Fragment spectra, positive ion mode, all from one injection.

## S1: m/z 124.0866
>25%: 42.034 [C2H4N+ (loss of C4H6N2)]	83.061 [C4H7N2+ (loss of C2H3N)]	124.086 [C6H10N3+ (precursor)] | 5-25%: 55.054 [C4H7+ (loss of C2H3N3)]	68.048	107.059 | <5%: 43.018	78.018	80.046	81.069	82.074	84.043	96.057	106.063	108.056	122.026
Result: Composition C6H10N3+; not identified further.

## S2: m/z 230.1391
>25%: 124.086 [C6H10N3+]	230.139 [C12H16N5+ (precursor)] | 5-25%: 42.034 [C2H4N+]	43.054 [C3H7+]	66.034 [C4H4N+]	82.065 [C5H8N+]	107.059 [C6H7N2+]	148.090	149.080 | <5%: 41.039 [C3H5+]	57.069	59.060	62.060	83.060	95.085	189.110
Result: Composition C12H16N5+; not identified further. Class: Diazines.

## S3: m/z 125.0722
>25%: 42.034 [C2H4N+ (loss of C4H5NO)]	84.045 [C4H6NO+ (loss of C2H3N)]	125.075 | 5-25%: 43.018 [C2H3O+ (loss of C4H6N2)]	56.049 [C3H6N+ (loss of C3H3NO)]	77.038	105.045	107.064	109.074 | <5%: 41.038	53.039 [C4H5+ (loss of C2H4N2O)]	56.020	68.997
Result: Composition C6H9N2O+; not identified further.

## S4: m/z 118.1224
>25%: 44.050 [C2H6N+ (loss of C4H10O)]	45.034 [C2H5O+ (loss of C4H11N)]	58.065 [C3H8N+ (loss of C3H8O)]	59.073	72.081 [C4H10N+ (loss of C2H6O)]	74.096 [C4H12N+ (loss of C2H4O)]	100.111 [C6H14N+ (loss of H2O)]	118.122 [C6H16NO+ (precursor)] | 5-25%: 46.065 [C2H8N+ (loss of C4H8O)]	78.032	116.106 | <5%: 43.054	73.089
Result: [M+H]+ of N,N-Diethylethanolamine (C6H15NO); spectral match. CCN(CC)CCO. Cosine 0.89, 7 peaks.

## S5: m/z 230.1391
>25%: 124.086 [C6H10N3+]	230.140 [C12H16N5+ (precursor)] | 5-25%: 42.034 [C2H4N+]	107.061 [C6H7N2+]	148.085	149.081 [C7H9N4+ (loss of C5H7N)] | <5%: 44.051	57.069 [C4H9+]	62.060	66.033	82.070	95.086	108.068 [C6H8N2+•]	124.151	172.085	189.113
Result: Composition C12H16N5+; not identified further. Class: Diazines.

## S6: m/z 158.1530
>25%: 46.029 [CH4NO+]	57.070 [C4H9+]	71.049 [C4H7O+ (loss of C5H13N)]	102.091 [C5H12NO+ (loss of C4H8)] | 5-25%: 41.037	41.068	113.017	143.082 | <5%: 41.051	71.088
Result: Ion C9H20NO+, likely [M+H]+ of C9H19NO; structure open. Class: Carboxylic acids and derivatives.

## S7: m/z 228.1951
>25%: 55.055 [C4H7+]	67.054 [C5H7+]	69.068	81.070 [C6H9+]	95.085 [C7H11+]	109.100 [C8H13+] | 5-25%: 41.038 [C3H5+]	57.032	57.071 [C4H9+]	72.089	83.087	85.100 [C6H13+]	93.069 [C7H9+]	97.102 [C7H13+]	111.079	113.059 [C6H9O2+]	119.083 | <5%: 182.154 [C11H20NO+ (loss of C2H6O)]
Result: Composition C13H26NO2+; not identified further.

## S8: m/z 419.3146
>25%: 57.070 [C4H9+]	71.085 [C5H11+]	85.101 [C6H13+]	149.023 [C8H5O3+] | 5-25%: 43.055 [C3H7+]	45.046	108.042	110.105	150.023	213.051 | <5%: 64.978	86.104	148.896	165.122	271.202
Result: Level 2: Bis(3,5,5-trimethylhexyl) phthalate | C26H42O4 | [M+H]+ | CC(CCOC(=O)c1ccccc1C(=O)OCCC(C)CC(C)(C)C)CC(C)(C)C No standard was run, so an isomer is possible. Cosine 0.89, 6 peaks.

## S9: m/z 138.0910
>25%: 121.088 [C8H11N+•]	138.091 [C8H12NO+ (precursor)] | 5-25%: 93.069 [C7H9+ (loss of CH3NO)]	95.072	120.081 [C8H10N+ (loss of H2O)] | <5%: 41.040 [C3H5+ (loss of C5H7NO)]	65.039	68.998	79.055 [C6H7+ (loss of C2H5NO)]	81.056	93.046	96.083	104.047	108.079	109.087	122.059 [C7H8NO+ (loss of CH4)]	123.068
Result: Ion C8H12NO+, likely [M+H]+ of C8H11NO; structure open.
Structure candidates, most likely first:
2,4,6-Trimethylpyridine 1-oxide, Cc1cc(C)[n+]([O-])c(C)c1 as [M+H]+ (25%)
1-hydroxy-2,4,5-trimethylpyridin-1-ium, Cc1cc(C)[n+](O)cc1C as [M]+ (13%)
1-hydroxy-2,3,6-trimethylpyridin-1-ium, Cc1ccc(C)[n+](O)c1C as [M]+ (9%)
1-hydroxy-2,3,4-trimethylpyridin-1-ium, Cc1cc[n+](O)c(C)c1C as [M]+ (7%)
2,3,5-trimethyl-1-oxidopyridin-1-ium, Cc1cc(C)c(C)[n+]([O-])c1 as [M+H]+ (4%)
none of these (42%)

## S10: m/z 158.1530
>25%: 46.029 [CH4NO+]	57.070 [C4H9+] | 5-25%: 43.019	102.088	158.150 | <5%: 79.040
Result: Ion C9H20NO+, likely [M+H]+ of C9H19NO; structure open. Class: Carboxylic acids and derivatives.

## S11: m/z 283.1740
>25%: 45.034 [C2H5O+]	89.059 [C4H9O2+]	133.085 [C6H13O3+] | 5-25%: 67.053 [C5H7+]	73.064 [C4H9O+]	95.085 [C7H11+]	97.100	177.089 | <5%: 69.071 [C5H9+]	80.022	81.069	101.060 [C5H9O2+]	139.088	167.068
Result: [M+H]+ of C12H26O7: Hexaethylene glycol, OCCOCCOCCOCCOCCOCCO. Class: Organooxygen compounds.
Structure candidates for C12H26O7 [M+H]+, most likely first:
Hexaethylene glycol, OCCOCCOCCOCCOCCOCCO (93%)
none of these (7%)

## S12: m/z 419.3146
>25%: 57.070 [C4H9+]	71.086 [C5H11+]	85.101 [C6H13+]	149.023 [C8H5O3+] | 5-25%: 43.019	43.054 [C3H7+]	46.042	69.070 | <5%: 41.040	86.103	100.109	106.088	127.075	155.099	385.203
Result: Putatively Bis(3,5,5-trimethylhexyl) phthalate (C26H42O4, [M+H]+): CC(CCOC(=O)c1ccccc1C(=O)OCCC(C)CC(C)(C)C)CC(C)(C)C Isomers are not excluded. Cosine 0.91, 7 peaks.

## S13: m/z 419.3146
>25%: 57.070 [C4H9+]	71.085 [C5H11+]	149.023 [C8H5O3+] | 5-25%: 43.054 [C3H7+]	85.102 [C6H13+]	100.111	123.076	195.082	211.091 | <5%: 45.045	72.044	108.043	109.047	133.085	137.090	191.106	255.123	400.013
Result: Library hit: Bis(3,5,5-trimethylhexyl) phthalate; C26H42O4; [M+H]+; CC(CCOC(=O)c1ccccc1C(=O)OCCC(C)CC(C)(C)C)CC(C)(C)C. Ambiguous: Diisononyl phthalate (CC(C)CCCCCCOC(=O)c1ccccc1C(=O)OCCCCCCC(C)C) fits too. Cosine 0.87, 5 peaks.

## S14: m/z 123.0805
>25%: 67.055 [C5H7+ (loss of C3H4O)]	81.069 [C6H9+ (loss of C2H2O)]	123.081 [C8H11O+ (precursor)] | 5-25%: 41.039 [C3H5+ (loss of C5H6O)]	43.018 [C2H3O+ (loss of C6H8)]	54.041	77.038 [C6H5+ (loss of C2H6O)]	78.033	79.053 [C6H7+ (loss of C2H4O)]	94.065	95.062	106.051	107.044 | <5%: 53.038 [C4H5+ (loss of C4H6O)]	95.048 [C6H7O+ (loss of C2H4)]	107.067	108.059
Result: Composition C8H11O+; not identified further.

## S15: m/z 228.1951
>25%: 95.085 [C7H11+]	109.100 [C8H13+] | 5-25%: 41.039 [C3H5+]	43.018 [C2H3O+]	55.055 [C4H7+]	67.055 [C5H7+]	69.070 [C5H9+]	91.055 [C7H7+]	96.085	97.102 [C7H13+]	102.084	105.071	107.084	108.043	133.098	175.147 [C13H19+ (loss of 2 H2O + NH3)] | <5%: 73.064 [C4H9O+]	121.099
Result: Composition C13H26NO2+; not identified further.

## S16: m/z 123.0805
>25%: 43.018 [C2H3O+ (loss of C6H8)]	67.055 [C5H7+ (loss of C3H4O)]	79.053	123.080 [C8H11O+ (precursor)] | 5-25%: 41.039 [C3H5+ (loss of C5H6O)]	42.034	55.054 [C4H7+ (loss of C4H4O)]	65.039 [C5H5+ (loss of C3H6O)]	75.023	78.044	81.070 [C6H9+ (loss of C2H2O)]	91.051	95.085 [C7H11+ (loss of CO)]	96.068	105.069 [C8H9+ (loss of H2O)]	108.068 | <5%: 95.024	108.093
Result: Composition C8H11O+; not identified further.

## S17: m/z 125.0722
>25%: 42.034 [C2H4N+ (loss of C4H5NO)]	84.045 [C4H6NO+ (loss of C2H3N)] | 5-25%: 43.018 [C2H3O+ (loss of C4H6N2)]	66.035 [C4H4N+ (loss of C2H5NO)]	67.029 [C3H3N2+ (loss of C3H6O)]	69.034 [C4H5O+ (loss of C2H4N2)]	77.039	107.059	125.070 [C6H9N2O+ (precursor)] | <5%: 69.068	79.053	81.066	85.029	105.070
Result: Composition C6H9N2O+; not identified further.

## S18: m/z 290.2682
>25%: 56.050 [C3H6N+]	242.248 [C15H32NO+ (loss of CH4O2)]	290.268 [C16H36NO3+ (precursor)] | 5-25%: 44.020	57.071 [C4H9+]	58.065 [C3H8N+]	83.088	88.075 [C4H10NO+]	100.106	115.075 [C6H11O2+]	118.087 [C5H12NO2+]	122.080 [C4H12NO3+]	140.060	215.067	219.174	243.251 | <5%: 99.075	181.072
Result: Composition C16H36NO3+; not identified further. Class: Organonitrogen compounds.
Structure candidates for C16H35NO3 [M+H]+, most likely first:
N,N-bis(2-hydroxyethyl)dodecan-1-amine oxide, CCCCCCCCCCCC[N+]([O-])(CCO)CCO (52%)
none of these (48%)

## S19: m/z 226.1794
>25%: 46.030 [CH4NO+]	67.053	69.069 [C5H9+]	70.028 [C3H4NO+]	71.086 [C5H11+]	81.069 [C6H9+]	83.049 [C5H7O+]	83.085 [C6H11+]	95.086 [C7H11+]	105.070 [C8H9+]	107.085 [C8H11+]	111.116 [C8H15+]	113.056	121.100 [C9H13+]	135.114	163.142	180.174 [C12H22N+ (loss of CH2O2)]	198.184 [C12H24NO+ (loss of CO)]
Result: Composition C13H24NO2+; not identified further.

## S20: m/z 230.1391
>25%: 230.139 [C12H16N5+ (precursor)] | 5-25%: 42.034 [C2H4N+]	57.070 [C4H9+]	82.065 [C5H8N+]	107.061 [C6H7N2+]	124.086 [C6H10N3+]	148.087 [C8H10N3+ (loss of C4H6N2)]	149.081 [C7H9N4+ (loss of C5H7N)] | <5%: 57.086	62.059	123.080	131.059	189.111	190.109	213.113 [C12H13N4+ (loss of NH3)]
Result: Composition C12H16N5+; not identified further.

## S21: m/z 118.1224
>25%: 44.050 [C2H6N+ (loss of C4H10O)]	45.034 [C2H5O+ (loss of C4H11N)]	58.066 [C3H8N+ (loss of C3H8O)]	59.073	72.080 [C4H10N+ (loss of C2H6O)]	100.112 [C6H14N+ (loss of H2O)]	118.122 [C6H16NO+ (precursor)] | 5-25%: 46.066 [C2H8N+ (loss of C4H8O)]	74.097 [C4H12N+ (loss of C2H4O)] | <5%: 42.033	90.090	103.055
Result: N,N-Diethylethanolamine, C6H15NO, [M+H]+, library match (level 2). SMILES CCN(CC)CCO. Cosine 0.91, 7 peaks.

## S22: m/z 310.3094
>25%: 57.070 [C4H9+]	69.069 [C5H9+]	81.070 [C6H9+]	97.065 [C6H9O+]	97.102 [C7H13+] | 5-25%: 43.054 [C3H7+]	55.055 [C4H7+]	67.054 [C5H7+]	83.085 [C6H11+]	95.085 [C7H11+]	99.044	109.101 [C8H13+]	114.090	115.076	135.116 [C10H15+]	149.133 [C11H17+]	192.183	229.038
Result: Composition C20H40NO+; not identified further. Class: Fatty Acyls.

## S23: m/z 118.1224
>25%: 44.050 [C2H6N+ (loss of C4H10O)]	45.034 [C2H5O+ (loss of C4H11N)]	58.066 [C3H8N+ (loss of C3H8O)]	59.073	72.081 [C4H10N+ (loss of C2H6O)]	74.097 [C4H12N+ (loss of C2H4O)]	100.111 [C6H14N+ (loss of H2O)]	118.123 [C6H16NO+ (precursor)] | 5-25%: 46.067
Result: Level 2: N,N-Diethylethanolamine | C6H15NO | [M+H]+ | CCN(CC)CCO. Belongs to Organic nitrogen compounds > Organonitrogen compounds. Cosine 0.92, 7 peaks.

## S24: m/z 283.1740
>25%: 45.034 [C2H5O+]	89.060 [C4H9O2+]	133.086 [C6H13O3+] | 5-25%: 43.018 [C2H3O+]	56.050	73.039	97.103	109.053	109.101 [C8H13+]	119.049 [C8H7O+]	123.082	123.113	209.114 | <5%: 55.053 [C4H7+]	97.062	176.050	207.094	226.107
Result: [M+H]+ of C12H26O7: Hexaethylene glycol, OCCOCCOCCOCCOCCOCCO. Class: Organooxygen compounds.
Structure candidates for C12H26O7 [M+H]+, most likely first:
Hexaethylene glycol, OCCOCCOCCOCCOCCOCCO (91%)
none of these (9%)

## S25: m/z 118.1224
>25%: 44.050 [C2H6N+ (loss of C4H10O)]	58.066 [C3H8N+ (loss of C3H8O)]	59.073	72.081 [C4H10N+ (loss of C2H6O)]	74.097 [C4H12N+ (loss of C2H4O)]	100.112 [C6H14N+ (loss of H2O)]	118.122 [C6H16NO+ (precursor)] | 5-25%: 45.035	46.066	88.077 | <5%: 57.056	62.929	72.104
Result: C6H15NO, seen as [M+H]+. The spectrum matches N,N-Diethylethanolamine, CCN(CC)CCO (MSI level 2). Class: Organic nitrogen compounds > Organonitrogen compounds. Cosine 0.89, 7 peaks.

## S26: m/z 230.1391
>25%: 107.061 [C6H7N2+]	230.138 [C12H16N5+ (precursor)] | 5-25%: 42.034 [C2H4N+]	62.060	82.065 [C5H8N+]	124.086 [C6H10N3+]	148.087 [C8H10N3+ (loss of C4H6N2)]	149.081 [C7H9N4+ (loss of C5H7N)] | <5%: 44.051 [C2H6N+]	57.064	59.060	69.033	107.104	108.070	125.088	189.113 [C10H13N4+ (loss of C2H3N)]
Result: Composition C12H16N5+; not identified further. Class: Diazines.

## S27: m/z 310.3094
>25%: 55.054 [C4H7+]	57.070 [C4H9+]	59.050 [C3H7O+]	69.070 [C5H9+]	71.085 [C5H11+]	83.086 [C6H11+]	86.060 [C4H8NO+]	95.087	109.101 [C8H13+]	128.104 | 5-25%: 43.054 [C3H7+]	81.071	97.100 [C7H13+]	100.075 [C5H10NO+]	111.114	121.103	163.145	310.305
Result: Composition C20H40NO+; not identified further.

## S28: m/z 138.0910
>25%: 121.088 [C8H11N+•]	138.091 [C8H12NO+ (precursor)] | 5-25%: 41.039 [C3H5+ (loss of C5H7NO)]	80.055	95.072	96.082	120.079 [C8H10N+ (loss of H2O)] | <5%: 56.049	77.040	90.045	93.068	94.064
Result: Ion C8H12NO+, likely [M+H]+ of C8H11NO; structure open.
Structure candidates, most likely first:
2,4,6-Trimethylpyridine 1-oxide, Cc1cc(C)[n+]([O-])c(C)c1 as [M+H]+ (25%)
1-hydroxy-2,4,5-trimethylpyridin-1-ium, Cc1cc(C)[n+](O)cc1C as [M]+ (13%)
1-hydroxy-2,3,6-trimethylpyridin-1-ium, Cc1ccc(C)[n+](O)c1C as [M]+ (9%)
1-hydroxy-2,3,4-trimethylpyridin-1-ium, Cc1cc[n+](O)c(C)c1C as [M]+ (7%)
2,3,5-trimethyl-1-oxidopyridin-1-ium, Cc1cc(C)c(C)[n+]([O-])c1 as [M+H]+ (4%)
none of these (42%)

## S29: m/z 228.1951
>25%: 55.055 [C4H7+]	57.033 [C3H5O+]	67.054 [C5H7+]	81.071 [C6H9+]	83.085 [C6H11+]	95.086 [C7H11+] | 5-25%: 43.054 [C3H7+]	69.071	73.065 [C4H9O+]	85.066	94.073	97.101 [C7H13+]	107.086 [C8H11+]	109.102 [C8H13+]	119.084 [C9H11+]	127.111 [C8H15O+]	137.130	209.067
Result: Composition C13H26NO2+; not identified further.

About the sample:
Organism: Homo sapiens
Acquired on: 6545 Q-TOF LC/MS
Data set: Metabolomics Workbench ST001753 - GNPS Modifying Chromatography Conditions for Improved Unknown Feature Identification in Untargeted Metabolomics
Keywords: GNPS
